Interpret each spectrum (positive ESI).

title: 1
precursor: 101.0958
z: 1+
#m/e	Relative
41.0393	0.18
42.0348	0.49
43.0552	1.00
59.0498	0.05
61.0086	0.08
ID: C6H13O+; most likely C6H12O as [M+H]+. No structure assigned. (p = 0.95). Elutes at 863 s.
Candidates for C6H12O [M+H]+, with the chance of each: 15% Methyl isobutyl ketone, CC(=O)CC(C)C | 5% 3-Hexen-1-ol, CCC=CCCO | 80% none of these
Peak formulas, by exact mass: 59.0498 = C3H7O+ | 43.0552 = C3H7+ | 41.0393 = C3H5+

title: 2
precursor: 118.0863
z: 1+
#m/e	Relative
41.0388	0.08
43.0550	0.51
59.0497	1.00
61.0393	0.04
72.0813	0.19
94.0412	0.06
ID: Composition C5H12NO2+; not identified further. (p = 1.00). Elutes at 268 s.
Peak formulas, by exact mass: 72.0813 = C4H10N+ | 59.0497 = C3H7O+ | 43.0550 = C3H7+ | 41.0388 = C3H5+

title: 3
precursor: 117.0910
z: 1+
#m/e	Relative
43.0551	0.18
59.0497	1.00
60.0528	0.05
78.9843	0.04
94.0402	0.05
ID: Composition C6H13O2+; not identified further. (p = 1.00). Elutes at 8 s.
Peak formulas, by exact mass: 59.0497 = C3H7O+ | 43.0551 = C3H7+

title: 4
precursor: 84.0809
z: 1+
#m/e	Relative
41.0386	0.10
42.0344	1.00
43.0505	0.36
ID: Composition C5H10N+; not identified further. (p = 0.99). Elutes at 806 s.
Peak formulas, by exact mass: 42.0344 = C2H4N+ | 41.0386 = C3H5+

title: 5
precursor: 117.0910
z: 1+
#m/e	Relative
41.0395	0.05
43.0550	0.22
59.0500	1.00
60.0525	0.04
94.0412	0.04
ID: Composition C6H13O2+; not identified further. (p = 1.00). Elutes at 821 s.
Peak formulas, by exact mass: 59.0500 = C3H7O+ | 43.0550 = C3H7+ | 41.0395 = C3H5+

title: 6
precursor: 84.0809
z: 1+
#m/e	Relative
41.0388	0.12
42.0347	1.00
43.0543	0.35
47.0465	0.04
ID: Composition C5H10N+; not identified further. Likely class: Organonitrogen compounds. (p = 0.99). Elutes at 1056 s.
Peak formulas, by exact mass: 43.0543 = C3H7+ | 42.0347 = C2H4N+ | 41.0388 = C3H5+

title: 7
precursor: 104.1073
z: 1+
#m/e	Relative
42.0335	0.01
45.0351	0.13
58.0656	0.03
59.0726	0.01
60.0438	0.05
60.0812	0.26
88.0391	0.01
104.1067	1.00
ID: [M]+ of C5H14NO: Choline, C[N+](C)(C)CCO. (p = 0.93). Elutes at 212 s.
Candidates for C5H14NO [M]+, with the chance of each: 93% Choline, C[N+](C)(C)CCO | 7% none of these
Peak formulas, by exact mass: 104.1067 = C5H14NO+ (precursor) | 60.0812 = C3H10N+ protonated trimethylamine | 60.0438 = C2H6NO+ | 58.0656 = C3H8N+ dimethyliminium | 42.0335 = C2H4N+

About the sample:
Species: Fraxinus excelsior
Instrument: 6520 Q-TOF LC/MS (Agilent)
Genotype: tree genotype I
Extract: 80% methanol
Material: leaf
Health: high susceptibility to ash dieback
Data set: MetaboLights MTBLS372 - GNPS Metabolomic profiling of Fraxinus excelsior genotypes tolerant or susceptible to ash dieback disease reveals changes in iridoid glycosides
